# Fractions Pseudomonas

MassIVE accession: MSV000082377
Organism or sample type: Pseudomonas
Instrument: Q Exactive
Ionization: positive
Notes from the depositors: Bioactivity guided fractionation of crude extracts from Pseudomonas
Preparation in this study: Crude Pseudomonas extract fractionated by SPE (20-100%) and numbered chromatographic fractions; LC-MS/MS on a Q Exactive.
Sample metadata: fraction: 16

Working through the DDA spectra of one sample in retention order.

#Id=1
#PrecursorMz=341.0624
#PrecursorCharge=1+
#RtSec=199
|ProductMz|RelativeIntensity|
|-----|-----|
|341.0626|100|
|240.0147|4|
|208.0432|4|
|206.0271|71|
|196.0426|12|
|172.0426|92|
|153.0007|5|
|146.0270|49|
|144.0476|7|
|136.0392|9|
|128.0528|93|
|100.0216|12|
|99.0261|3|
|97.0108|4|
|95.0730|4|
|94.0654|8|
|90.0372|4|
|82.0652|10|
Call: Ion C14H17N2O4S2+, likely [M+H]+ of C14H16N2O4S2; structure open. (p = 0.99).
Peaks:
  341.0626 C14H17N2O4S2+ precursor
  240.0147 C10H10NO2S2+
  208.0432 C10H10NO2S+
  206.0271 C10H8NO2S+
  196.0426 C9H10NO2S+
  172.0426 C7H10NO2S+
  153.0007 C7H5O2S+
  146.0270 C5H8NO2S+
  144.0476 C6H10NOS+
  136.0392 C7H6NO2+
  128.0528 C6H10NS+
  100.0216 C4H6NS+
  97.0108 C5H5S+
  94.0654 C6H8N+
  90.0372 C3H8NS+
  82.0652 C5H8N+

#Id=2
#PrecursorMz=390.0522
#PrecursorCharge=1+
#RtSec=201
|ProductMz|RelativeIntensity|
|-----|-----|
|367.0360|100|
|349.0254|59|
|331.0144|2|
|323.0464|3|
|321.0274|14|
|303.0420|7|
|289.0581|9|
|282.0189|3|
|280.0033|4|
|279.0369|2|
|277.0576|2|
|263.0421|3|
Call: No annotation.

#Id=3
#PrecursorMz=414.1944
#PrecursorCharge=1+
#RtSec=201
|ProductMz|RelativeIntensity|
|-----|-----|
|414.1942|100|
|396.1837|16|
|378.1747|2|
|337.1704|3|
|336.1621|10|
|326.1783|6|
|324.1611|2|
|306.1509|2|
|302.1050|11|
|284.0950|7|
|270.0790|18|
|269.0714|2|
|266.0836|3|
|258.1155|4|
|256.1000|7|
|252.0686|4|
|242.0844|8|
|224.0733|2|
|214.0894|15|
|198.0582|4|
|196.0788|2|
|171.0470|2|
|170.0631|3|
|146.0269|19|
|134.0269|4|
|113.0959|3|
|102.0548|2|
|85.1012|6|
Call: Tentative composition C20H32NO6S+. (p = 0.85).
Peaks:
  414.1942 C20H32NO6S+ precursor
  396.1837 C20H30NO5S+ (loss of H2O)
  337.1704 C18H27NO3S+•
  336.1621 C18H26NO3S+ (loss of C2H6O3)
  326.1783 C17H28NO3S+ (loss of C3H4O3)
  306.1509 C17H24NO2S+
  302.1050 C13H20NO5S+
  284.0950 C13H18NO4S+
  270.0790 C12H16NO4S+
  266.0836 C13H16NO3S+
  258.1155 C12H20NO3S+
  256.1000 C12H18NO3S+
  252.0686 C12H14NO3S+
  242.0844 C11H16NO3S+
  224.0733 C11H14NO2S+
  214.0894 C10H16NO2S+
  198.0582 C9H12NO2S+
  196.0788 C10H14NOS+
  171.0470 C8H11O2S+
  170.0631 C8H12NOS+
  146.0269 C5H8NO2S+
  134.0269 C4H8NO2S+
  113.0959 C7H13O+
  102.0548 C4H8NO2+
  85.1012 C6H13+

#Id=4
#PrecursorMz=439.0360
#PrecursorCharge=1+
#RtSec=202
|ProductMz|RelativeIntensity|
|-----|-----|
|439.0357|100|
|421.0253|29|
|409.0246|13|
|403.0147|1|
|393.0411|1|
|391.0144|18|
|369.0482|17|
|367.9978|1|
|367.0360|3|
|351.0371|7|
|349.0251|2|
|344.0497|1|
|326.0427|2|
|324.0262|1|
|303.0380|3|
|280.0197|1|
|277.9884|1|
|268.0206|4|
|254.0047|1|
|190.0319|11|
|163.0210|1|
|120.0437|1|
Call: Precursor ion composition C14H6F3N8O6+; no structure assigned.
Peaks:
  439.0357 C14H6F3N8O6+ precursor
  409.0246 C13H4F3N8O5+ (loss of CH2O)

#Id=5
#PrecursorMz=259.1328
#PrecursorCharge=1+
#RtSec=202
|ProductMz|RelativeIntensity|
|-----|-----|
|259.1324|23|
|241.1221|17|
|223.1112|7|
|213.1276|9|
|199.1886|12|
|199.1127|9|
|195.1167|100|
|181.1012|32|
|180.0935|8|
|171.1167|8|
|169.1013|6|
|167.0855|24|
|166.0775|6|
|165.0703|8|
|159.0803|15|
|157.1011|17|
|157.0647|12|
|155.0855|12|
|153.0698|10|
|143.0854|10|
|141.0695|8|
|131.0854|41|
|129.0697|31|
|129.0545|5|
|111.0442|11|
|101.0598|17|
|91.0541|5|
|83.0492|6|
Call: Ion C16H19O3+, likely [M+H]+ of C16H18O3; structure open. (p = 0.75).
Peaks:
  259.1324 C16H19O3+ precursor
  241.1221 C16H17O2+ (loss of H2O)
  223.1112 C16H15O+ (loss of 2 H2O)
  213.1276 C15H17O+ (loss of CH2O2)
  195.1167 C15H15+ (loss of CH2O2 + H2O)
  181.1012 C14H13+ (loss of C2H6O3)
  171.1167 C13H15+ (loss of C3H4O3)
  169.1013 C13H13+ (loss of C3H6O3)
  167.0855 C13H11+ (loss of C3H8O3)
  165.0703 C13H9+ (loss of C3H10O3)
  159.0803 C11H11O+
  157.1011 C12H13+
  157.0647 C11H9O+
  155.0855 C12H11+
  153.0698 C12H9+
  143.0854 C11H11+
  141.0695 C11H9+
  131.0854 C10H11+
  129.0697 C10H9+
  129.0545 C6H9O3+
  111.0442 C6H7O2+
  101.0598 C5H9O2+
  91.0541 C7H7+
  83.0492 C5H7O+

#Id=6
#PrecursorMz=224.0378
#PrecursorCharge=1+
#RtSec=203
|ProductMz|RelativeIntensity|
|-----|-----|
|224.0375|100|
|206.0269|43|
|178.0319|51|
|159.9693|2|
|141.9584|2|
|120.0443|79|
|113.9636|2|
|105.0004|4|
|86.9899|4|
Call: Formula C10H9NO3S, ion [M+H]+. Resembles Dihydroaeruginoic acid (O=C(O)C1CSC(c2ccccc2O)=N1) but not peak for peak; possibly an isomer.
Peaks:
  224.0375 C10H10NO3S+ precursor
  178.0319 C9H8NOS+ (loss of CH2O2)
  120.0443 C7H6NO+
  105.0004 C3H5O2S+
  86.9899 C3H3OS+

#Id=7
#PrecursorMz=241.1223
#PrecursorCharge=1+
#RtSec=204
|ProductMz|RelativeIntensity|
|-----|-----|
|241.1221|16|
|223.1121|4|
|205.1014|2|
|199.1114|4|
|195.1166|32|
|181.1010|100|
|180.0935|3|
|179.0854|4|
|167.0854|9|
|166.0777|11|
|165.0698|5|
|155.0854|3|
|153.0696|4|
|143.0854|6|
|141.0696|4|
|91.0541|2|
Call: Composition C16H17O2+; not identified further. (p = 1.00).
Peaks:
  241.1221 C16H17O2+ precursor
  223.1121 C16H15O+ (loss of H2O)
  199.1114 C14H15O+ (loss of C2H2O)
  195.1166 C15H15+ (loss of CH2O2)
  181.1010 C14H13+ (loss of C2H4O2)
  167.0854 C13H11+ (loss of C3H6O2)
  166.0777 C13H10+•
  165.0698 C13H9+ (loss of C3H8O2)
  143.0854 C11H11+ (loss of C5H6O2)
  141.0696 C11H9+

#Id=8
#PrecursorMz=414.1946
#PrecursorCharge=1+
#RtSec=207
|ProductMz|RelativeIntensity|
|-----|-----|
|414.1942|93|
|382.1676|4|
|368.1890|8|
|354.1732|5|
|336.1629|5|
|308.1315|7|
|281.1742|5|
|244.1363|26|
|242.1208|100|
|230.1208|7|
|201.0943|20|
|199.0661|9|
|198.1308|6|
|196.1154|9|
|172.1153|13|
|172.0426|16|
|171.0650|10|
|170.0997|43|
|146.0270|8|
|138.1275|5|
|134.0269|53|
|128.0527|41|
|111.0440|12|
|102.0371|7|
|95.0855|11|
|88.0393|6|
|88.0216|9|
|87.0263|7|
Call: Tentative composition C20H32NO6S+. (p = 0.79).
Peaks:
  414.1942 C20H32NO6S+ precursor
  382.1676 C19H28NO5S+ (loss of CH4O)
  368.1890 C19H30NO4S+ (loss of CH2O2)
  354.1732 C18H28NO4S+ (loss of C2H4O2)
  336.1629 C18H26NO3S+ (loss of C2H6O3)
  308.1315 C16H22NO3S+
  281.1742 C16H25O4+
  244.1363 C12H22NO2S+
  242.1208 C12H20NO2S+
  230.1208 C11H20NO2S+
  201.0943 C10H17O2S+
  198.1308 C11H20NS+
  196.1154 C11H18NS+
  172.1153 C9H18NS+
  172.0426 C7H10NO2S+
  171.0650 C8H11O4+
  170.0997 C9H16NS+
  146.0270 C5H8NO2S+
  138.1275 C9H16N+
  134.0269 C4H8NO2S+
  128.0527 C6H10NS+
  111.0440 C6H7O2+
  102.0371 C4H8NS+
  95.0855 C7H11+
  88.0393 C3H6NO2+
  88.0216 C3H6NS+
  87.0263 C4H7S+

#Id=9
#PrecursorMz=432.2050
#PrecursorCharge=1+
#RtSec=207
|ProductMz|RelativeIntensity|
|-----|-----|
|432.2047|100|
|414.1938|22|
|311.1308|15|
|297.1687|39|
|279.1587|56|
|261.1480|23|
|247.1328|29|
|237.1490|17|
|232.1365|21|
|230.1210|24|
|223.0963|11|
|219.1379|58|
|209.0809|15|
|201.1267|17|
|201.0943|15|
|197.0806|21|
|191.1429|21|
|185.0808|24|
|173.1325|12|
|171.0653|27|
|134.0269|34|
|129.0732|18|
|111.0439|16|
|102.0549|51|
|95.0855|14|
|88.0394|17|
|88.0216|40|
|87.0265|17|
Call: Composition C20H34NO7S+; not identified further. (p = 0.91).
Peaks:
  432.2047 C20H34NO7S+ precursor
  414.1938 C20H32NO6S+ (loss of H2O)
  311.1308 C16H23O4S+
  297.1687 C16H25O5+
  279.1587 C16H23O4+
  261.1480 C16H21O3+
  247.1328 C15H19O3+
  237.1490 C14H21O3+
  232.1365 C11H22NO2S+
  230.1210 C11H20NO2S+
  223.0963 C12H15O4+
  219.1379 C14H19O2+
  209.0809 C11H13O4+
  201.1267 C14H17O+
  201.0943 C10H17O2S+
  197.0806 C10H13O4+
  191.1429 C13H19O+
  185.0808 C9H13O4+
  173.1325 C13H17+
  171.0653 C8H11O4+
  134.0269 C4H8NO2S+
  129.0732 C7H13S+
  111.0439 C6H7O2+
  102.0549 C4H8NO2+
  95.0855 C7H11+
  88.0394 C3H6NO2+
  88.0216 C3H6NS+
  87.0265 C4H7S+

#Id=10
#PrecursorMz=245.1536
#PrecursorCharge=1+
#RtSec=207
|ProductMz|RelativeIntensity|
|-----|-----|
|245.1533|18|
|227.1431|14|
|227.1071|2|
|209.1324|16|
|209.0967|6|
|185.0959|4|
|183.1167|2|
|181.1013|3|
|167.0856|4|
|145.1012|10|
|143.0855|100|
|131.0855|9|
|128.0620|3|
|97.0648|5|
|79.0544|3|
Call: Composition C16H21O2+; not identified further. (p = 1.00).
Peaks:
  245.1533 C16H21O2+ precursor
  227.1431 C16H19O+ (loss of H2O)
  209.1324 C16H17+ (loss of 2 H2O)
  145.1012 C11H13+
  143.0855 C11H11+
  131.0855 C10H11+
  97.0648 C6H9O+

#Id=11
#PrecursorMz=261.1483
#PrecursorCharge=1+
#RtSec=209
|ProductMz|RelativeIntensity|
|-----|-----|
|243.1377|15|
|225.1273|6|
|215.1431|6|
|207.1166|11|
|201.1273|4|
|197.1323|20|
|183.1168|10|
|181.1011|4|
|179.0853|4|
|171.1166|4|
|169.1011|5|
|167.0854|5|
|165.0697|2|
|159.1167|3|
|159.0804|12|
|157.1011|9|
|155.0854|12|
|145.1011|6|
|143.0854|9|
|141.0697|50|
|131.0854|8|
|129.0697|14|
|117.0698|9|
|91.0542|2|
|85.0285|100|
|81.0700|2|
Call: Composition C16H21O3+; not identified further. (p = 1.00).
Peaks:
  243.1377 C16H19O2+ (loss of H2O)
  225.1273 C16H17O+ (loss of 2 H2O)
  215.1431 C15H19O+ (loss of CH2O2)
  207.1166 C16H15+ (loss of 3 H2O)
  197.1323 C15H17+ (loss of CH2O2 + H2O)
  183.1168 C14H15+ (loss of C2H6O3)
  169.1011 C13H13+ (loss of C3H8O3)
  167.0854 C13H11+ (loss of C3H10O3)
  159.0804 C11H11O+
  157.1011 C12H13+
  155.0854 C12H11+
  145.1011 C11H13+
  143.0854 C11H11+
  141.0697 C11H9+
  131.0854 C10H11+
  129.0697 C10H9+
  117.0698 C9H9+
  85.0285 C4H5O2+

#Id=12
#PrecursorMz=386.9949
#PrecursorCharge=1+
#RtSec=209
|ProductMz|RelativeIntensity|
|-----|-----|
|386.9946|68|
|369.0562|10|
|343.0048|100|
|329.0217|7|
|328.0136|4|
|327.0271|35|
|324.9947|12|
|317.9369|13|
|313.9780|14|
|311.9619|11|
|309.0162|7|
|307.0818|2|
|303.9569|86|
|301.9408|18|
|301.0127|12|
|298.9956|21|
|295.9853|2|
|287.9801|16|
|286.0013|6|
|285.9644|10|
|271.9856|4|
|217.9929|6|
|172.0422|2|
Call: Level 4: C13H10N2O8S2 | [M+H]+.
Peaks:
  386.9946 C13H11N2O8S2+ precursor
  343.0048 C12H11N2O6S2+ (loss of CO2)
  327.0271 C12H11N2O7S+ (loss of COS)
  324.9947 C12H9N2O5S2+ (loss of CH2O3)
  313.9780 C11H8NO6S2+ (loss of C2H3NO2)
  311.9619 C11H6NO6S2+ (loss of C2H5NO2)
  309.0162 C12H9N2O6S+ (loss of CH2O2S)
  303.9569 C9H6NO7S2+ (loss of C4H5NO)
  301.0127 C10H9N2O7S+ (loss of C3H2OS)
  298.9956 C10H7N2O7S+ (loss of C3H4OS)
  287.9801 C9H6NO8S+ (loss of C4H5NS)
  286.0013 C10H8NO7S+

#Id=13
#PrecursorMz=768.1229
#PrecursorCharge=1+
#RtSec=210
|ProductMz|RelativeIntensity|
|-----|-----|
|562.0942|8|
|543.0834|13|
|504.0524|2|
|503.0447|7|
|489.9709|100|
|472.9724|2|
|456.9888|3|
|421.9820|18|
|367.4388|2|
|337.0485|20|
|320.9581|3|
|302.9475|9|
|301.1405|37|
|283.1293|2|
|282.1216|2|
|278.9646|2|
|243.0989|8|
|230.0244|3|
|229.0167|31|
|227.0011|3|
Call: Unassigned.

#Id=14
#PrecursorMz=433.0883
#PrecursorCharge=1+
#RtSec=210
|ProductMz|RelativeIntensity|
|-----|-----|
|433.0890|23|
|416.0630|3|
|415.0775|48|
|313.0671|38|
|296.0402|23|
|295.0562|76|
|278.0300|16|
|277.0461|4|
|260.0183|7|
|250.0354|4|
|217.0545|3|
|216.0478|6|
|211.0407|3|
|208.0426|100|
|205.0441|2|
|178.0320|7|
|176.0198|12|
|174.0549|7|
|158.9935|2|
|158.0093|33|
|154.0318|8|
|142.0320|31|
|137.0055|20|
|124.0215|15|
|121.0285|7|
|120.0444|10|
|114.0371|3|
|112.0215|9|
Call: Ion C20H21N2O5S2+, likely [M+H]+ of C20H20N2O5S2; structure open. (p = 0.95).
Peaks:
  433.0890 C20H21N2O5S2+ precursor
  415.0775 C20H19N2O4S2+ (loss of H2O)
  313.0671 C13H17N2O3S2+
  296.0402 C13H14NO3S2+
  295.0562 C13H15N2O2S2+
  278.0300 C13H12NO2S2+
  216.0478 C12H10NOS+
  208.0426 C10H10NO2S+
  178.0320 C9H8NOS+
  176.0198 C6H10NOS2+
  174.0549 C10H8NO2+
  158.0093 C6H8NS2+
  154.0318 C7H8NOS+
  142.0320 C6H8NOS+
  137.0055 C7H5OS+
  124.0215 C6H6NS+
  121.0285 C7H5O2+
  120.0444 C7H6NO+
  112.0215 C5H6NS+

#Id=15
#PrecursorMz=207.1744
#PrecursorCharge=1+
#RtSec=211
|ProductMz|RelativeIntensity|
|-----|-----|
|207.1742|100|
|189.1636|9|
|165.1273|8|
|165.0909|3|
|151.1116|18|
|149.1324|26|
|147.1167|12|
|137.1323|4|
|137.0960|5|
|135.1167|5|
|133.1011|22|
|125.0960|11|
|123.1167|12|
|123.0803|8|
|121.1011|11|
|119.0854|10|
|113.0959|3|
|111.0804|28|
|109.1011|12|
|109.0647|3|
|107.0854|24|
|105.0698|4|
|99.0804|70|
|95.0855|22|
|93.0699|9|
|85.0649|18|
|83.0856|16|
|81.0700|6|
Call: Composition C14H23O+; not identified further. (p = 1.00).
Peaks:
  207.1742 C14H23O+ precursor
  189.1636 C14H21+ (loss of H2O)
  165.1273 C11H17O+ (loss of C3H6)
  151.1116 C10H15O+ (loss of C4H8)
  149.1324 C11H17+ (loss of C3H6O)
  147.1167 C11H15+ (loss of C3H8O)
  137.1323 C10H17+ (loss of C4H6O)
  137.0960 C9H13O+ (loss of C5H10)
  135.1167 C10H15+ (loss of C4H8O)
  133.1011 C10H13+ (loss of C4H10O)
  125.0960 C8H13O+ (loss of C6H10)
  123.1167 C9H15+ (loss of C5H8O)
  123.0803 C8H11O+ (loss of C6H12)
  121.1011 C9H13+ (loss of C5H10O)
  119.0854 C9H11+ (loss of C5H12O)
  113.0959 C7H13O+ (loss of C7H10)
  111.0804 C7H11O+ (loss of C7H12)
  109.1011 C8H13+ (loss of C6H10O)
  107.0854 C8H11+
  105.0698 C8H9+
  99.0804 C6H11O+
  95.0855 C7H11+
  93.0699 C7H9+
  85.0649 C5H9O+
  83.0856 C6H11+
  81.0700 C6H9+

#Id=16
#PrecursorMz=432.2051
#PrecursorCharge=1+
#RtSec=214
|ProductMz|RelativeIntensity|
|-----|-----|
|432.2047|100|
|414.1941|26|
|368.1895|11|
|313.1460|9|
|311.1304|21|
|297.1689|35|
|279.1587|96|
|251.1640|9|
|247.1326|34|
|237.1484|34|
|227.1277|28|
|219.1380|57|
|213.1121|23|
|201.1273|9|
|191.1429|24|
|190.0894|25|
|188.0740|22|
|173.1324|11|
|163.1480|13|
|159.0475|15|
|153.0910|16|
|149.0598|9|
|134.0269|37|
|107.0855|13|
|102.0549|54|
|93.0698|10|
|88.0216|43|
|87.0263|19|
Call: Tentative composition C20H34NO7S+. (p = 0.84).
Peaks:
  432.2047 C20H34NO7S+ precursor
  414.1941 C20H32NO6S+ (loss of H2O)
  368.1895 C19H30NO4S+ (loss of CH2O2 + H2O)
  313.1460 C16H25O4S+
  311.1304 C16H23O4S+
  297.1689 C16H25O5+
  279.1587 C16H23O4+
  251.1640 C15H23O3+
  247.1326 C15H19O3+
  237.1484 C14H21O3+
  227.1277 C12H19O4+
  219.1380 C14H19O2+
  213.1121 C11H17O4+
  201.1273 C14H17O+
  191.1429 C13H19O+
  190.0894 C8H16NO2S+
  188.0740 C8H14NO2S+
  173.1324 C13H17+
  163.1480 C12H19+
  159.0475 C7H11O2S+
  153.0910 C9H13O2+
  149.0598 C9H9O2+
  134.0269 C4H8NO2S+
  107.0855 C8H11+
  102.0549 C4H8NO2+
  93.0698 C7H9+
  88.0216 C3H6NS+
  87.0263 C4H7S+

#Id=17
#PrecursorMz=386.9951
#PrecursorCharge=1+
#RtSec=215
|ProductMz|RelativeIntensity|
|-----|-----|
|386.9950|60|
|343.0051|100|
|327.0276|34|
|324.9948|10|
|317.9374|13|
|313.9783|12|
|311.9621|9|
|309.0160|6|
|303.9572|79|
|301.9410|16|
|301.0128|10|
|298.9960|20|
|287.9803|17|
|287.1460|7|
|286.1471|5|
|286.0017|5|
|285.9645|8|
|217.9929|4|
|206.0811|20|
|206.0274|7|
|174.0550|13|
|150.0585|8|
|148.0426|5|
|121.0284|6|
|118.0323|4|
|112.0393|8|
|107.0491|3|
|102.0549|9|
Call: Best formula C13H10N2O8S2 as [M+H]+; not identified further.
Peaks:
  386.9950 C13H11N2O8S2+ precursor
  343.0051 C12H11N2O6S2+ (loss of CO2)
  327.0276 C12H11N2O7S+ (loss of COS)
  324.9948 C12H9N2O5S2+ (loss of CH2O3)
  313.9783 C11H8NO6S2+ (loss of C2H3NO2)
  311.9621 C11H6NO6S2+ (loss of C2H5NO2)
  303.9572 C9H6NO7S2+ (loss of C4H5NO)
  301.0128 C10H9N2O7S+ (loss of C3H2OS)
  298.9960 C10H7N2O7S+ (loss of C3H4OS)
  287.9803 C9H6NO8S+ (loss of C4H5NS)
  286.0017 C10H8NO7S+
  206.0274 C10H8NO2S+
  174.0550 C10H8NO2+
  121.0284 C7H5O2+
  112.0393 C5H6NO2+

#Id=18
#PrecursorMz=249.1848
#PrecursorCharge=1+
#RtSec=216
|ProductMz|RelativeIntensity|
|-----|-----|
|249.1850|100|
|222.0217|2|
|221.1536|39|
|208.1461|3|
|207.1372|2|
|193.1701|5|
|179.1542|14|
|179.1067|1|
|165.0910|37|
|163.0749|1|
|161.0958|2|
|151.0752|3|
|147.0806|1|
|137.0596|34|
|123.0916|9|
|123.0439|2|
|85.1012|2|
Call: Composition C16H25O2+; not identified further. (p = 1.00).
Candidates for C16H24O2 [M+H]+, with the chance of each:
  0.14 2-hexyl-6-methoxy-4-prop-2-enylphenol, C=CCc1cc(CCCCCC)c(O)c(OC)c1
  0.04 3-hexyl-2-methoxy-4-prop-2-enylphenol, C=CCc1ccc(O)c(OC)c1CCCCCC
  0.82 something else
Peaks:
  249.1850 C16H25O2+ precursor
  221.1536 C14H21O2+ (loss of C2H4)
  207.1372 C13H19O2+ (loss of C3H6)
  165.0910 C10H13O2+ (loss of C6H12)
  161.0958 C11H13O+ (loss of C5H12O)
  151.0752 C9H11O2+ (loss of C7H14)
  137.0596 C8H9O2+
  85.1012 C6H13+

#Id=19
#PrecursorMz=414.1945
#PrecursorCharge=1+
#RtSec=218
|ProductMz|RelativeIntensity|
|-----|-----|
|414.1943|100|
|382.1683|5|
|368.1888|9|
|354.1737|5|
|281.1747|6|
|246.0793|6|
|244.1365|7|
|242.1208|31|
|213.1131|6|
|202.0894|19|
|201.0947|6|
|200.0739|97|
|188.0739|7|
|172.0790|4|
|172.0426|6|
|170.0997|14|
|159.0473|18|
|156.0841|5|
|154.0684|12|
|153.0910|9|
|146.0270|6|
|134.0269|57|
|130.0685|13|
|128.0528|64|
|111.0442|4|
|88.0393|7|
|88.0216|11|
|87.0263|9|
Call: Tentative composition C20H32NO6S+. (p = 0.79).
Peaks:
  414.1943 C20H32NO6S+ precursor
  382.1683 C19H28NO5S+ (loss of CH4O)
  368.1888 C19H30NO4S+ (loss of CH2O2)
  354.1737 C18H28NO4S+ (loss of C2H4O2)
  281.1747 C16H25O4+
  246.0793 C10H16NO4S+
  244.1365 C12H22NO2S+
  242.1208 C12H20NO2S+
  202.0894 C9H16NO2S+
  201.0947 C10H17O2S+
  200.0739 C9H14NO2S+
  188.0739 C8H14NO2S+
  172.0790 C8H14NOS+
  172.0426 C7H10NO2S+
  170.0997 C9H16NS+
  159.0473 C7H11O2S+
  156.0841 C8H14NS+
  154.0684 C8H12NS+
  153.0910 C9H13O2+
  146.0270 C5H8NO2S+
  134.0269 C4H8NO2S+
  130.0685 C6H12NS+
  128.0528 C6H10NS+
  111.0442 C6H7O2+
  88.0393 C3H6NO2+
  88.0216 C3H6NS+
  87.0263 C4H7S+

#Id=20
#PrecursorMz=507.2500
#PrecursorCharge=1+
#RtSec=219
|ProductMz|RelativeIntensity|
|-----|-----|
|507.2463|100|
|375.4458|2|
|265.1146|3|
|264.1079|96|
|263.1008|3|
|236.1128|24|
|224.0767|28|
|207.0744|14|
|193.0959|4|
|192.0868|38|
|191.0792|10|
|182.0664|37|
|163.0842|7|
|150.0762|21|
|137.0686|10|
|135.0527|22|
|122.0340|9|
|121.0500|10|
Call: Unknown.

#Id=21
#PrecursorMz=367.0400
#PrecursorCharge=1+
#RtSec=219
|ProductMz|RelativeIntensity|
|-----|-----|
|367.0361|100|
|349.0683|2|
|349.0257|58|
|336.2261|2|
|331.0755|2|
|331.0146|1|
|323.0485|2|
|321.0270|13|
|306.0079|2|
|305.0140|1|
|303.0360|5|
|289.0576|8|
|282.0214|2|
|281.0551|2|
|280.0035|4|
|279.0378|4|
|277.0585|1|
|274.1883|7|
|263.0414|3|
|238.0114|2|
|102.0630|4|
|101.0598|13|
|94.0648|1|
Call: No annotation.

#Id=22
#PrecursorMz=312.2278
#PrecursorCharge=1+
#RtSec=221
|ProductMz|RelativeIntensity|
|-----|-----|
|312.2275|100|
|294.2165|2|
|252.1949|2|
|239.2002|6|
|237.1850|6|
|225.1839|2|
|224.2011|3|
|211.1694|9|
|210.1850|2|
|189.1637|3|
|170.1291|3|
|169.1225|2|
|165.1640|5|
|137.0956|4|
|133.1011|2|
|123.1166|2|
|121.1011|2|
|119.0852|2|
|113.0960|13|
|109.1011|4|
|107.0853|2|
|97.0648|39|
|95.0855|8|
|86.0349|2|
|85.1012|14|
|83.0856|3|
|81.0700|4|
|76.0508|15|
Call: Ion C16H30N3O3+; neutral C16H29N3O3, RDBE 4; structure open.
Peaks:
  312.2275 C16H30N3O3+ precursor
  294.2165 C16H28N3O2+ (loss of H2O)
  252.1949 C15H26NO2+ (loss of CH4N2O)
  239.2002 C15H27O2+ (loss of CH3N3O)
  237.1850 C15H25O2+ (loss of CH5N3O)
  225.1839 C14H25O2+ (loss of C2H5N3O)
  224.2011 C14H26NO+ (loss of C2H4N2O2)
  211.1694 C13H23O2+
  189.1637 C14H21+
  170.1291 C8H16N3O+
  169.1225 C10H17O2+
  165.1640 C12H21+
  137.0956 C9H13O+
  133.1011 C10H13+
  123.1166 C9H15+
  121.1011 C9H13+
  113.0960 C7H13O+
  109.1011 C8H13+
  107.0853 C8H11+
  97.0648 C6H9O+
  95.0855 C7H11+
  85.1012 C6H13+
  83.0856 C6H11+
  81.0700 C6H9+
